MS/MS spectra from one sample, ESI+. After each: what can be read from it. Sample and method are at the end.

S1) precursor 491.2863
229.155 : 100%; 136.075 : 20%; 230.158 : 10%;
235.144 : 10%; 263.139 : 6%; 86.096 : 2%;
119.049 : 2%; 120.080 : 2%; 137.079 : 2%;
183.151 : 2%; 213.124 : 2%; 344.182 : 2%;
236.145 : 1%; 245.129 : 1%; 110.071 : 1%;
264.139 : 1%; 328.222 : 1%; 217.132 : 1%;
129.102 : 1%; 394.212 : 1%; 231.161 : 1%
Composition C25H39N4O6+; not identified further. Likely class: Carboxylic acids and derivatives. (p = 0.99). It comes off at 2.5 min.
Annotated peaks: 136.075 C8H10NO+; 229.155 C11H21N2O3+; 235.144 C13H19N2O2+; 263.139 C14H19N2O3+

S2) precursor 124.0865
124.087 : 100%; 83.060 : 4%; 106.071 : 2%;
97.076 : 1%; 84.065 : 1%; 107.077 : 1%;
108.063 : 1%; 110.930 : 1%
Composition C6H10N3+; not identified further. (p = 1.00). It comes off at 9.9 min.
Annotated peaks: 83.060 C4H7N2+ (loss of C2H3N); 97.076 C5H9N2+ (loss of HCN); 124.087 precursor

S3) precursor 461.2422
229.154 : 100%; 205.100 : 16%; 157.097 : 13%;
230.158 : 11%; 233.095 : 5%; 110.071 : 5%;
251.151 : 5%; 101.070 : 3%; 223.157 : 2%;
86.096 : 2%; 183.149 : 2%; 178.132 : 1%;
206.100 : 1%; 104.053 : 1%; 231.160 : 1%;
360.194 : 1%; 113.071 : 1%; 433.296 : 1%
Composition C20H37N4O6S+; not identified further. Likely class: Carboxylic acids and derivatives. (p = 1.00). It comes off at 2.5 min.
Annotated peaks: 110.071 C5H8N3+; 157.097 C7H13N2O2+; 229.154 C11H21N2O3+

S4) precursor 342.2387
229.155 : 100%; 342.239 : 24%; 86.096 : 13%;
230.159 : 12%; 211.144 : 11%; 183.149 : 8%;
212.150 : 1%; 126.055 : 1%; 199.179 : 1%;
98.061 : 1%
[M+H]+, C17H31N3O4, CCC(C)C(N)C(=O)N1CCCC1C(=O)NC(C(=O)O)C(C)CC, diprotin A [level 2] Isomers are not excluded. Class: Organic acids and derivatives > Carboxylic acids and derivatives. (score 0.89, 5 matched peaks). It comes off at 2.4 min.
Annotated peaks: 86.096 C5H12N+; 98.061 C5H8NO+; 126.055 C6H8NO2+; 183.149 C10H19N2O+; 211.144 C11H19N2O2+; 229.155 C11H21N2O3+; 342.239 precursor

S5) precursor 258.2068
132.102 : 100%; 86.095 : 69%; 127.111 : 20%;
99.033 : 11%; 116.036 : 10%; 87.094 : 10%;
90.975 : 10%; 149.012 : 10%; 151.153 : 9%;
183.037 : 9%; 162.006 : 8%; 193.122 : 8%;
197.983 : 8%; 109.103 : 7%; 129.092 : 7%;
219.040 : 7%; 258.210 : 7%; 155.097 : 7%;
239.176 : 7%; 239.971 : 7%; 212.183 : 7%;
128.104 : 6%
C14H28NO3+; most likely C14H27NO3 as [M+H]+. No structure assigned. Likely class: Carboxylic acids and derivatives. (p = 0.94). It comes off at 3.7 min.
Annotated peaks: 86.095 C5H12N+; 127.111 C8H15O+; 129.092 C7H13O2+; 132.102 C6H14NO2+
Chance of each structure for C14H27NO3 [M+H]+: Leu-C8:0, CCCCCCCC(=O)NC(CC(C)C)C(=O)O (0.14); 2-(octanoylamino)hexanoic acid, CCCCCCCC(=O)NC(CCCC)C(=O)O (0.07); 2-(6-methylheptanoylamino)hexanoic acid, CCCCC(NC(=O)CCCCC(C)C)C(=O)O (0.03); something else (0.76)

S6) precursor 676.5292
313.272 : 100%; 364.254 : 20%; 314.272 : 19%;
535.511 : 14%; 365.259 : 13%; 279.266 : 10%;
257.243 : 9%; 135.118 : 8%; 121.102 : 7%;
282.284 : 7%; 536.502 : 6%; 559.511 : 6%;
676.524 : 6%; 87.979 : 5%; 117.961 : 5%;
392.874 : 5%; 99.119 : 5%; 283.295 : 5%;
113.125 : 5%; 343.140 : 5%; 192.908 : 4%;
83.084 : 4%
Composition C37H75NO7P+; not identified further. Likely class: Glycerophospholipids. (p = 0.98). It comes off at 8.5 min.
Annotated peaks: 83.084 C6H11+; 121.102 C9H13+; 135.118 C10H15+; 279.266 C19H35O+; 313.272 C19H37O3+; 536.502 C34H66NO3+; 676.524 precursor

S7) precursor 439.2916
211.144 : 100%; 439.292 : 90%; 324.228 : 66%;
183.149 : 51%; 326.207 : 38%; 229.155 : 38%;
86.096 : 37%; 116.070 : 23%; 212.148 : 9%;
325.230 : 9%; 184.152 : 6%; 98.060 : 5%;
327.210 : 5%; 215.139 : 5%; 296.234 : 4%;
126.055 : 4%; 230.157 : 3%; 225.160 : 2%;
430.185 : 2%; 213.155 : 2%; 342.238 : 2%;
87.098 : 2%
C22H39N4O5+; most likely C22H38N4O5 as [M+H]+. No structure assigned. Likely class: Polypeptides. (p = 0.99). It comes off at 2.6 min.
Annotated peaks: 86.096 C5H12N+; 98.060 C5H8NO+; 116.070 C5H10NO2+; 183.149 C10H19N2O+; 211.144 C11H19N2O2+; 215.139 C10H19N2O3+; 229.155 C11H21N2O3+; 324.228 C17H30N3O3+; 326.207 C16H28N3O4+; 439.292 precursor
Chance of each structure for C22H38N4O5 [M+H]+: CC(C)CC(N)C(=O)N1CCCC1C(=O)NC(CC(C)C)C(=O)N1CCCC1C(=O)O (in silico) (0.07); CCC(C)C(N)C(=O)N1CCCC1C(=O)NC(CC(C)C)C(=O)N1CCCC1C(=O)O (in silico) (0.04); CCC(C)C(NC(=O)C1CCCN1C(=O)C(N)CC(C)C)C(=O)N1CCCC1C(=O)O (in silico) (0.03); something else (0.86)

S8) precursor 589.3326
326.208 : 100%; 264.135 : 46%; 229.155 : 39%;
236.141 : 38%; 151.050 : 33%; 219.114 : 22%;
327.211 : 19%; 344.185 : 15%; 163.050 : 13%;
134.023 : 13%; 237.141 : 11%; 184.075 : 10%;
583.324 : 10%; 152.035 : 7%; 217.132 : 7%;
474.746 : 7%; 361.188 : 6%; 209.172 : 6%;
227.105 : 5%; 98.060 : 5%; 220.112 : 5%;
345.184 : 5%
C29H45N6O7+; most likely C29H44N6O7 as [M+H]+. No structure assigned. (p = 0.90). It comes off at 3.0 min.
Annotated peaks: 98.060 C5H8NO+; 134.023 C7H4NO2+; 151.050 C7H7N2O2+; 163.050 C8H7N2O2+; 184.075 C12H10NO+; 209.172 C6H21N6O2+; 220.112 C16H14N+; 229.155 C11H21N2O3+; 236.141 C14H20O3+•; 326.208 C16H28N3O4+; 344.185 C20H26NO4+; 361.188 C18H25N4O4+

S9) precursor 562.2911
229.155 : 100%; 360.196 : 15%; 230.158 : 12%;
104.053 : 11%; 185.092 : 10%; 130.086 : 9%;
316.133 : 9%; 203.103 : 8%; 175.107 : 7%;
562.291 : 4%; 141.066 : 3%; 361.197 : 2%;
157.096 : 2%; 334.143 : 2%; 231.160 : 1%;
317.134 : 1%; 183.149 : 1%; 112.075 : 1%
C24H44N5O8S+; most likely C24H43N5O8S as [M+H]+. No structure assigned. (p = 0.91). It comes off at 2.5 min.
Annotated peaks: 104.053 C4H10NS+; 130.086 C6H12NO2+; 175.107 C7H15N2O3+; 185.092 C8H13N2O3+; 203.103 C8H15N2O4+; 229.155 C11H21N2O3+; 316.133 C13H22N3O4S+; 562.291 precursor

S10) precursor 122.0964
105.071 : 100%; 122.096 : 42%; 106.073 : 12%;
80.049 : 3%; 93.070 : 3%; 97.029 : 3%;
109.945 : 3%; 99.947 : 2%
Composition C8H12N+; not identified further. Likely class: Benzene and substituted derivatives. (p = 1.00). It comes off at 3.4 min.
Annotated peaks: 105.071 C8H9+ (loss of NH3); 122.096 precursor

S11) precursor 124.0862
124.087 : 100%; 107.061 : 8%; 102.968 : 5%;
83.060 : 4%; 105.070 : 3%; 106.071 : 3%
Composition C6H10N3+; not identified further. (p = 0.97). It comes off at 6.7 min.
Annotated peaks: 83.060 C4H7N2+ (loss of C2H3N); 107.061 C6H7N2+ (loss of NH3); 124.087 precursor

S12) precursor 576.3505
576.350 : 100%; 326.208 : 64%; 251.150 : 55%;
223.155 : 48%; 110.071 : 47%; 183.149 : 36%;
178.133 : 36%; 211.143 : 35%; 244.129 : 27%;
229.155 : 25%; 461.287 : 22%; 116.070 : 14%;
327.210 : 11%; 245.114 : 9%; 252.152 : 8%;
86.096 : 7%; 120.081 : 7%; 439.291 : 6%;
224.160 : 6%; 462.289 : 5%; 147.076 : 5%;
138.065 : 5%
C28H46N7O6+; most likely C28H45N7O6 as [M+H]+. No structure assigned. Likely class: Polypeptides. (p = 0.98). It comes off at 2.5 min.
Annotated peaks: 86.096 C5H12N+; 110.071 C5H8N3+; 116.070 C5H10NO2+; 120.081 C8H10N+; 138.065 C6H8N3O+; 147.076 C5H11N2O3+; 178.133 C10H16N3+; 183.149 C10H19N2O+; 211.143 C11H19N2O2+; 229.155 C11H21N2O3+; 576.350 precursor
Chance of each structure for C28H45N7O6 [M+H]+: CC(C)CC(NC(=O)C1CCCN1C(=O)C(CC(C)C)NC(=O)C(N)Cc1cnc[nH]1)C(=O)N1CCCC1C(=O)O (0.13); CCC(C)C(NC(=O)C1CCCN1C(=O)C(NC(=O)C(N)Cc1cnc[nH]1)C(C)CC)C(=O)N1CCCC1C(=O)O (in silico) (0.04); CCC(C)C(NC(=O)C(N)Cc1cnc[nH]1)C(=O)N1CCCC1C(=O)NC(CC(C)C)C(=O)N1CCCC1C(=O)O (in silico) (0.03); something else (0.80)

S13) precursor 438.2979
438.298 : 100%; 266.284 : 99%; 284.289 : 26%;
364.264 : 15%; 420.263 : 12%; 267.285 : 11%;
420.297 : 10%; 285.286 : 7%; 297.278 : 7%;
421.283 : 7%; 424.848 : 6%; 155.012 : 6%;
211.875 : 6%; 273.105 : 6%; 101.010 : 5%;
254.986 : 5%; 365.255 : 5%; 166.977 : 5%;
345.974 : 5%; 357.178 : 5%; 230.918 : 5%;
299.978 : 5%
Composition C21H45NO6P+; not identified further. (p = 0.99). It comes off at 4.9 min.
Annotated peaks: 266.284 C18H36N+; 297.278 C19H37O2+; 438.298 precursor

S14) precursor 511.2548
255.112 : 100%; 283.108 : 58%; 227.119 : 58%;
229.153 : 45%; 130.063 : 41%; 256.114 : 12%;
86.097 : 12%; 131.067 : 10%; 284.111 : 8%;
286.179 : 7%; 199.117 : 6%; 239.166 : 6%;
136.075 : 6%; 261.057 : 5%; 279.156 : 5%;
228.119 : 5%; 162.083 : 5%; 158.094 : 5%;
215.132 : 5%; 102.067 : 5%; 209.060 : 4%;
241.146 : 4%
C27H35N4O6+; most likely C27H34N4O6 as [M+H]+. No structure assigned. (p = 0.91). It comes off at 3.0 min.
Annotated peaks: 86.097 C5H12N+; 136.075 C8H10NO+; 199.117 C8H15N4O2+; 209.060 C14H9O2+; 228.119 C6H18N3O6+; 229.153 C11H21N2O3+; 255.112 C15H15N2O2+; 283.108 C16H15N2O3+; 286.179 C18H24NO2+

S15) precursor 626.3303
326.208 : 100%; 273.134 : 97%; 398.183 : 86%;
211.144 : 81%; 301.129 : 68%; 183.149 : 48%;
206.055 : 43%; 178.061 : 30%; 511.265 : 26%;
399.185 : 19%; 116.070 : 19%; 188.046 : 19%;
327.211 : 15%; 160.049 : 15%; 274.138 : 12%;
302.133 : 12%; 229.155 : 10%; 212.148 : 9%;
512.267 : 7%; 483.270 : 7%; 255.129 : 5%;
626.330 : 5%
C31H44N7O7+; most likely C31H43N7O7 as [M+H]+. No structure assigned. Likely class: Carboxylic acids and derivatives. (p = 0.96). It comes off at 3.1 min.
Annotated peaks: 116.070 C5H10NO2+; 178.061 C8H8N3O2+; 183.149 C10H19N2O+; 188.046 C9H6N3O2+; 206.055 C9H8N3O3+; 211.144 C11H19N2O2+; 229.155 C11H21N2O3+; 255.129 C7H19N4O6+; 398.183 C20H24N5O4+; 626.330 precursor

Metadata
Organism listed for the study: Homo sapiens
Mass spectrometer: maXis
Study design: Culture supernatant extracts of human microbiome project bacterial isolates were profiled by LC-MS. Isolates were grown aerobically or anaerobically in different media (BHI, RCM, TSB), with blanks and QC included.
Extract: SPE, 100% methanol elution
Method: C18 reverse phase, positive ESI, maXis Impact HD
Medium: tryptic soy broth
Strain: Fusobacterium nucleatum subsp. polymorphum F0401
Setting: anaerobic
Material: culture supernatant
Study: HMP cultures full set
